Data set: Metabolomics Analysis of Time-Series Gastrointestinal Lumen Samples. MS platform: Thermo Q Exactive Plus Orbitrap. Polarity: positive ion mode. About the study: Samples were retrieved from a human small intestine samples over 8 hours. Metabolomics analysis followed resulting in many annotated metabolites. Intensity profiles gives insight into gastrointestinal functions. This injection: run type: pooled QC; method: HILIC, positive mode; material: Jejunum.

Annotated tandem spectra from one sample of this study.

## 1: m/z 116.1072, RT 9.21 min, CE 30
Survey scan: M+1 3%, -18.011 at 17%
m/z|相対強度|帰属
72.0810|1000|C4H10N+ loss of C2H4O
98.0966|104|C6H12N+ loss of H2O
74.0965|82|C4H12N+ loss of C2H2O
116.1073|78|precursor
70.0653|66|C4H8N+ loss of C2H6O
Assignment: The ion is C6H14NO+. Confidence 1.00.

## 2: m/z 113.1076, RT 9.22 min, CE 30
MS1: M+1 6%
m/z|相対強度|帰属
70.0653|1000|C4H8N+ loss of C2H5N
96.0810|781|C6H10N+ loss of NH3
113.1076|520|precursor
58.0655|123|C3H8N+ loss of C3H5N
56.0499|67|C3H6N+ loss of C3H7N
72.0809|59|C4H10N+ loss of C2H3N
79.0545|47|
Assignment: The ion is C6H13N2+. Confidence 1.00.

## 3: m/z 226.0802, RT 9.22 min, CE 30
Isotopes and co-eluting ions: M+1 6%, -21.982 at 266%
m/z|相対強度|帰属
226.0804|1000|precursor
208.0701|67|C7H11N3NaO3+ loss of H2O
123.0530|62|C4H8N2NaO+ loss of C3H5NO3
209.0540|49|C7H10N2NaO4+ loss of NH3
169.0585|35|C5H10N2NaO3+ loss of C2H3NO
192.0280|21|
151.0480|13|C5H8N2NaO2+ loss of C2H5NO2
81.0699|9|C6H9+ loss of CH4N3NaO4
95.0858|8|
173.1337|7|
139.0654|6|
152.0329|5|C5H7NNaO3+ loss of C2H6N2O
Assignment: Likely formula C7H13N3O4 ([M+Na]+, ion C7H13N3NaO4+). Class: Carboxylic acids and derivatives. Confidence 1.00.
Chance of each structure for C7H13N3O4 [M+Na]+: Glycyl-L-glutamine, NCC(=O)NC(CCC(N)=O)C(=O)O: 0.23; NC(=O)CCC(N)C(=O)NCC(=O)O: 0.19; none of these: 0.58

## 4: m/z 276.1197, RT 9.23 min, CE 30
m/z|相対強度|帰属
276.1198|1000|precursor
186.0879|77|C7H12N3O3+ loss of C3H6O3
74.0715|62|
258.1090|54|C10H16N3O5+ loss of H2O
232.1304|33|C9H18N3O4+ loss of CO2
155.0815|30|C7H11N2O2+ loss of C3H7NO4
183.0769|11|C8H11N2O3+ loss of C2H7NO3
201.2197|9|
240.0976|9|C10H14N3O4+ loss of 2 H2O
76.0393|8|C2H6NO2+
173.0925|8|C7H13N2O3+ loss of C3H5NO3
69.0269|8|
70.0302|7|
Assignment: Ion formula probably C10H18N3O6+. Confidence 0.73.

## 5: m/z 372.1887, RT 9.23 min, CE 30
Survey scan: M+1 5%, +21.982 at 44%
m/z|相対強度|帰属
354.1782|1000|C15H24N5O5+ loss of H2O
147.0767|914|C5H11N2O3+
116.0709|650|C5H10NO2+
208.1086|577|C10H14N3O2+ loss of C5H12N2O4
70.0653|543|C4H8N+
181.0977|504|C9H13N2O2+ loss of C6H13N3O4
239.1144|371|C10H15N4O3+ loss of C5H11NO3
130.0502|350|C5H8NO3+
84.0445|349|C4H6NO+
129.0660|336|C5H9N2O2+
209.0930|311|C10H13N2O3+ loss of C5H13N3O3
101.0713|263|C4H9N2O+
257.1255|255|C10H17N4O4+ loss of C5H9NO2
240.0981|255|C10H14N3O4+ loss of C5H12N2O2
Assignment: Likely formula C15H25N5O6 ([M+H]+, ion C15H26N5O6+). Confidence 1.00.
Chance of each structure for C15H25N5O6 [M+H]+: Gln-Gln-Pro, NC(=O)CCC(N)C(=O)NC(CCC(N)=O)C(=O)N1CCCC1C(=O)O: 0.14; Gln-Pro-Gln, NC(=O)CCC(N)C(=O)N1CCCC1C(=O)NC(CCC(N)=O)C(=O)O: 0.04; none of these: 0.82

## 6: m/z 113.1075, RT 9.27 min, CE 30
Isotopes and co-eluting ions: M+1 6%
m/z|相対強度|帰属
70.0653|1000|C4H8N+ loss of C2H5N
96.0810|805|C6H10N+ loss of NH3
113.1076|609|precursor
58.0655|113|C3H8N+ loss of C3H5N
56.0499|76|C3H6N+ loss of C3H7N
72.0810|64|C4H10N+ loss of C2H3N
79.0545|42|
Assignment: The ion is C6H13N2+. Confidence 1.00.

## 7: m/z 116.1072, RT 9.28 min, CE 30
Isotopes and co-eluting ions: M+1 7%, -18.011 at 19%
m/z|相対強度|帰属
72.0809|1000|C4H10N+ loss of C2H4O
98.0968|124|C6H12N+ loss of H2O
74.0967|99|C4H12N+ loss of C2H2O
116.1075|90|precursor
70.0653|45|C4H8N+ loss of C2H6O
Assignment: The ion is C6H14NO+. Confidence 1.00.

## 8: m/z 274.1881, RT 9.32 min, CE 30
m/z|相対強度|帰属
274.1882|1000|precursor
70.0654|285|C4H8N+
175.1195|243|C6H15N4O2+ loss of C5H9NO
257.1613|138|C11H21N4O3+ loss of NH3
60.0560|92|
215.1397|72|C10H19N2O3+ loss of CH5N3
112.0871|40|C5H10N3+ loss of C6H14N2O3
158.0929|28|C6H12N3O2+ loss of C5H12N2O
214.1558|28|C10H20N3O2+ loss of CH4N2O
157.1094|26|C6H13N4O+ loss of C5H11NO2
211.1561|15|C10H19N4O+ loss of CH5NO2
88.0754|9|
140.0819|9|
240.1353|9|
Assignment: Likely formula C11H23N5O3 ([M+H]+, ion C11H24N5O3+). Class: Carboxylic acids and derivatives. Confidence 0.98.
Chance of each structure for C11H23N5O3 [M+H]+: Arg-Val, CC(C)C(NC(=O)C(N)CCCNC(=N)N)C(=O)O: 0.20; none of these: 0.80

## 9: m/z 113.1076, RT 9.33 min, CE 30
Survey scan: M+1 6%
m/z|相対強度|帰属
70.0653|1000|C4H8N+ loss of C2H5N
96.0810|745|C6H10N+ loss of NH3
113.1075|496|precursor
58.0655|112|C3H8N+ loss of C3H5N
56.0499|68|C3H6N+ loss of C3H7N
72.0809|56|C4H10N+ loss of C2H3N
Assignment: The ion is C6H13N2+. Confidence 1.00.

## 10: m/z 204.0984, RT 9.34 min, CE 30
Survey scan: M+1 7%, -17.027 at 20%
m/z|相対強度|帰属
133.0611|1000|C4H9N2O3+ loss of C3H5NO
187.0720|382|C7H11N2O4+ loss of NH3
87.0553|90|C3H7N2O+ loss of C4H7NO3
84.0447|86|C4H6NO+ loss of C3H8N2O3
186.0877|72|C7H12N3O3+ loss of H2O
204.0984|57|precursor
141.0661|46|C6H9N2O2+ loss of CH5NO2
114.0551|36|
Assignment: Likely formula C7H13N3O4 ([M+H]+, ion C7H14N3O4+). Class: Carboxylic acids and derivatives. Confidence 1.00.
Chance of each structure for C7H13N3O4 [M+H]+: ala-asn, CC(N)C(=O)NC(CC(N)=O)C(=O)O: 0.13; none of these: 0.87

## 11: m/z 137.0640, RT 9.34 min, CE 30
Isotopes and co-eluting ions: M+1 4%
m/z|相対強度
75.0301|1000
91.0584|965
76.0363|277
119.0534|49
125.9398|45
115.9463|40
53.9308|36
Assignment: Unassigned.

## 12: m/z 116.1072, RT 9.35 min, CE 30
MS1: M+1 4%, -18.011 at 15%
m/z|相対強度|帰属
72.0809|1000|C4H10N+ loss of C2H4O
98.0967|112|C6H12N+ loss of H2O
74.0965|90|C4H12N+ loss of C2H2O
70.0653|90|C4H8N+ loss of C2H6O
116.1072|46|precursor
Assignment: The ion is C6H14NO+. Confidence 1.00.
